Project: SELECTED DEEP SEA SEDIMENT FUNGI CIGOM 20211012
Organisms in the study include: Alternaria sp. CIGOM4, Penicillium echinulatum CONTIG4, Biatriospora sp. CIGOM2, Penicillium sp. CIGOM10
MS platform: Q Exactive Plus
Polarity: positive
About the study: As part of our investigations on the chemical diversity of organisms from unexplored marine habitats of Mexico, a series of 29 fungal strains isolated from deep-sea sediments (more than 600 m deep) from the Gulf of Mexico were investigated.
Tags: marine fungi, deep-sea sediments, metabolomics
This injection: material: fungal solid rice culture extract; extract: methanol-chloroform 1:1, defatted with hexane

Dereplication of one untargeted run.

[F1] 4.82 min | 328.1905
strong (>30%): 241.1585 [C17H21O+ (loss of C3H5NO2)] 265.1587 [C19H21O+ (loss of CH5NO2)] 269.1535 [C18H21O2+ (loss of C2H5NO)] 283.1690 [C19H23O2+ (loss of CH3NO)]
medium (5-30%): 119.0493 [C8H7O+] 225.1637 [C17H21+ (loss of C3H5NO3)] 255.1745 [C18H23O+ (loss of C2H3NO2)] 267.1743 [C19H23O+ (loss of CH3NO2)] 284.1721 311.1637 [C20H23O3+ (loss of NH3)]
Call: Composition C20H26NO3+; not identified further.

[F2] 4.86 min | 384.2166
strong (>30%): 147.1171 [C11H15+] 166.0863 [C9H12NO2+] 173.1327 [C13H17+] 199.1487 [C15H19+ (loss of C8H11NO4)] 210.1126 [C11H16NO3+ (loss of C12H14O)] 213.1637 [C16H21+ (loss of C7H9NO4)] 322.1807 [C21H24NO2+ (loss of C2H6O2)] 340.1891 356.2221 [C22H30NO3+ (loss of CO)] 384.2172 [C23H30NO4+ (precursor)]
Call: Ion formula probably C23H30NO4+.

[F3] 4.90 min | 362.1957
strong (>30%): 152.0343 [C7H6NO3+] 182.0449 [C8H8NO4+ (loss of C12H20O)] 200.0554 [C8H10NO5+ (loss of C12H18)] 300.1595 [C18H22NO3+ (loss of C2H6O2)] 344.1856 [C20H26NO4+ (loss of H2O)]
medium (5-30%): 138.0549 [C7H8NO2+] 170.0449 [C7H8NO4+ (loss of C13H20O)] 175.1483 [C13H19+ (loss of C7H9NO5)] 243.1379 [C16H19O2+ (loss of C4H9NO3)] 316.1908 [C19H26NO3+ (loss of CH2O2)]
Call: C20H28NO5+; most likely C20H27NO5 as [M+H]+. No structure assigned.

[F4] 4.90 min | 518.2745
strong (>30%): 152.0343 [C7H6NO3+] 173.1326 [C13H17+] 188.0554 [C7H10NO5+] 229.1951 [C17H25+]
medium (5-30%): 170.0449 [C7H8NO4+] 199.1481 [C15H19+] 201.1640 [C15H21+] 210.1125 [C11H16NO3+] 227.1795 [C17H23+] 398.2328 [C24H32NO4+ (loss of C4H8O4)]
Call: C28H40NO8+; most likely C28H39NO8 as [M+H]+. No structure assigned.

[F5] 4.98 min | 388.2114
strong (>30%): 138.0550 [C7H8NO2+] 144.0656 [C6H10NO3+] 152.0706 [C8H10NO2+] 173.1326 [C13H17+] 180.0655 [C9H10NO3+] 199.1481 [C15H19+ (loss of C7H11NO5)] 298.1800 [C19H24NO2+ (loss of C3H6O3)] 324.1960 [C21H26NO2+ (loss of CH2O2 + H2O)] 342.2064 [C21H28NO3+ (loss of CH2O2)]
medium (5-30%): 126.0551 [C6H8NO2+]
Call: Composition C22H30NO5+; not identified further.

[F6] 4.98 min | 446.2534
strong (>30%): 74.0601 [C3H8NO+] 105.0699 [C8H9+] 116.0706 [C5H10NO2+] 134.0812 [C5H12NO3+] 152.0342 [C7H6NO3+] 161.1325 188.0554 [C7H10NO5+] 267.1744 [C19H23O+ (loss of C6H13NO5)] 386.2338 [C23H32NO4+ (loss of C2H4O2)]
medium (5-30%): 239.1793 [C18H23+]
Call: C25H36NO6+; most likely C25H35NO6 as [M+H]+. No structure assigned.

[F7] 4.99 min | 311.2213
strong (>30%): 71.0857 [C5H11+] 81.0700 [C6H9+] 95.0855 [C7H11+] 99.0805 [C6H11O+] 109.1013 [C8H13+] 125.0962 [C8H13O+ (loss of C10H18O3)] 155.1066 [C9H15O2+ (loss of C9H16O2)] 223.1328 [C13H19O3+ (loss of C5H12O)] 275.2009 [C18H27O2+ (loss of 2 H2O)] 293.2112 [C18H29O3+ (loss of H2O)]
Call: Composition C18H31O4+; not identified further.

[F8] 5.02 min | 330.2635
strong (>30%): 97.1013 [C7H13+] 125.0962 [C8H13O+] 152.0342 163.1481 [C12H19+ (loss of C6H17NO4)] 171.1017 [C9H15O3+ (loss of C9H21NO)] 188.0553 189.1121 [C9H17O4+ (loss of C9H19N)] 277.2162 [C18H29O2+ (loss of 2 H2O + NH3)]
medium (5-30%): 99.0805 [C6H11O+] 304.1906
Call: C18H36NO4+; most likely C18H32O4 as [M+NH4]+. No structure assigned.

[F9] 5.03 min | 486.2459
strong (>30%): 486.2469 [C25H37NNaO7+ (precursor)]
medium (5-30%): 354.2040 [C20H29NNaO3+ (loss of C5H8O4)] 468.2363 [C25H35NNaO6+ (loss of H2O)] 469.2385 484.2308
weak (<5%): 188.0558 [C7H10NO5+] 355.2093 412.2109 450.2241 456.2372 [C24H35NNaO6+ (loss of CH2O)]
Call: C25H37NNaO7+; most likely C25H37NO7 as [M+Na]+. No structure assigned.

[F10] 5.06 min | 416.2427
strong (>30%): 152.0342 [C7H6NO3+] 173.1327 [C13H17+] 188.0554 [C7H10NO5+] 210.1128 [C11H16NO3+] 229.1947 [C17H25+ (loss of C7H9NO5)]
medium (5-30%): 84.0444 [C4H6NO+] 166.0861 [C9H12NO2+] 201.1639 [C15H21+] 227.1794 [C17H23+ (loss of C7H11NO5)] 370.2372 [C23H32NO3+ (loss of CH2O2)]
Call: C24H34NO5+; most likely C24H33NO5 as [M+H]+. No structure assigned.

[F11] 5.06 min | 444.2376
strong (>30%): 105.0700 [C8H9+] 116.0706 [C5H10NO2+] 152.0342 [C7H6NO3+] 161.1326 170.0447 [C7H8NO4+] 173.1326 [C13H17+] 188.0554 [C7H10NO5+] 201.1638 [C15H21+] 227.1792 [C17H23+] 229.1951 [C17H25+]
Call: C25H34NO6+; most likely C25H33NO6 as [M+H]+. No structure assigned.

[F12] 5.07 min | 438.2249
strong (>30%): 394.1989 [C22H29NNaO4+ (loss of C2H4O)] 438.2251 [C24H33NNaO5+ (precursor)]
medium (5-30%): 210.0373 [C7H9NNaO5+] 395.2017
weak (<5%): 143.0316 [C4H8NaO4+] 227.1797 [C17H23+] 282.1089 295.1708 313.1800 [C20H25O3+ (loss of C4H8NNaO2)] 420.2145 [C24H31NNaO4+ (loss of H2O)]
Call: C24H33NNaO5+; most likely C24H33NO5 as [M+Na]+. No structure assigned.

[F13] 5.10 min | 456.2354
strong (>30%): 456.2361 [C24H35NNaO6+ (precursor)]
medium (5-30%): 105.0700 [C8H9+] 201.1637 [C15H21+] 210.0374 [C7H9NNaO5+] 287.1984 [C17H28NaO2+ (loss of C7H7NO4)] 395.2371 412.2091 [C22H31NNaO5+ (loss of C2H4O)] 420.2150 438.2256 [C24H33NNaO5+ (loss of H2O)] 454.2183
Call: C24H35NNaO6+; most likely C24H35NO6 as [M+Na]+. No structure assigned.

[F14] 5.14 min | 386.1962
strong (>30%): 144.0657 [C6H10NO3+] 152.0344 [C7H6NO3+] 152.0707 [C8H10NO2+] 170.0813 [C8H12NO3+] 173.1326 [C13H17+] 180.0656 [C9H10NO3+] 199.1483 [C15H19+ (loss of C7H9NO5)] 298.1802 [C19H24NO2+ (loss of C3H4O3)] 324.1953 [C21H26NO2+ (loss of CH2O3)] 342.2064 [C21H28NO3+ (loss of CO2)]
Call: Composition C22H28NO5+; not identified further.

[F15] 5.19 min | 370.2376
strong (>30%): 161.1326 166.0864 [C9H12NO2+] 180.0654 [C9H10NO3+ (loss of C14H22)] 210.1125 [C11H16NO3+ (loss of C12H16)] 370.2379 [C23H32NO3+ (precursor)]
medium (5-30%): 126.0551 [C6H8NO2+] 173.1325 [C13H17+ (loss of C10H15NO3)] 201.1638 [C15H21+ (loss of C8H11NO3)] 227.1793 [C17H23+ (loss of C6H9NO3)] 324.1957 [C21H26NO2+ (loss of C2H6O)]
Call: Composition C23H32NO3+; not identified further.

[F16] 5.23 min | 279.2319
strong (>30%): 67.0544 [C5H7+] 71.0857 [C5H11+] 81.0700 [C6H9+ (loss of C12H22O2)] 93.0700 [C7H9+ (loss of C11H22O2)] 95.0856 [C7H11+ (loss of C11H20O2)] 99.0805 [C6H11O+ (loss of C12H20O)] 109.1012 [C8H13+ (loss of C10H18O2)] 113.0962 [C7H13O+ (loss of C11H18O)] 279.2315 [C18H31O2+ (precursor)]
medium (5-30%): 123.1170 [C9H15+ (loss of C9H16O2)]
Call: Composition C18H31O2+; not identified further. Likely class: Fatty Acyls.

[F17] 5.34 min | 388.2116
strong (>30%): 119.0493 [C8H7O+] 144.0655 [C6H10NO3+] 152.0708 [C8H10NO2+] 173.1326 [C13H17+] 180.0656 [C9H10NO3+] 199.1483 [C15H19+ (loss of C7H11NO5)] 298.1798 [C19H24NO2+ (loss of C3H6O3)] 324.1960 [C21H26NO2+ (loss of CH2O2 + H2O)] 342.2064 [C21H28NO3+ (loss of CH2O2)]
medium (5-30%): 188.0557 [C7H10NO5+]
Call: C22H30NO5+; most likely C22H29NO5 as [M+H]+. No structure assigned.

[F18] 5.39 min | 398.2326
strong (>30%): 152.0341 [C7H6NO3+] 161.1326 166.0864 [C9H12NO2+] 173.1326 [C13H17+] 188.0555 210.1124 [C11H16NO3+ (loss of C13H16O)] 227.1790 [C17H23+ (loss of C7H9NO4)] 354.2064 [C22H28NO3+ (loss of C2H4O)] 370.2382 [C23H32NO3+ (loss of CO)] 398.2325 [C24H32NO4+ (precursor)]
Call: Composition C24H32NO4+; not identified further.

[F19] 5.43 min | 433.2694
strong (>30%): 210.1124 [C11H16NO3+] 227.1795 [C17H23+] 370.2378 [C23H32NO3+ (loss of CH5NO2)]
medium (5-30%): 105.0700 [C8H9+] 152.0343 [C7H6NO3+] 161.1326 166.0864 [C9H12NO2+] 188.0553 [C7H10NO5+] 199.1476 [C15H19+] 371.2403
Call: C24H37N2O5+; most likely C24H33NO5 as [M+NH4]+. No structure assigned.

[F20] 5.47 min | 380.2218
strong (>30%): 152.0707 [C8H10NO2+] 237.1637 [C18H21+ (loss of C6H9NO3)] 336.1956 [C22H26NO2+ (loss of C2H4O)] 380.2220 [C24H30NO3+ (precursor)]
medium (5-30%): 98.0238 [C4H4NO2+] 170.0812 [C8H12NO3+] 211.1481 [C16H19+ (loss of C8H11NO3)] 225.1635 [C17H21+ (loss of C7H9NO3)] 279.1744 [C20H23O+ (loss of C4H7NO2)] 305.1535 [C21H21O2+ (loss of C3H9NO)]
Call: Composition C24H30NO3+; not identified further.
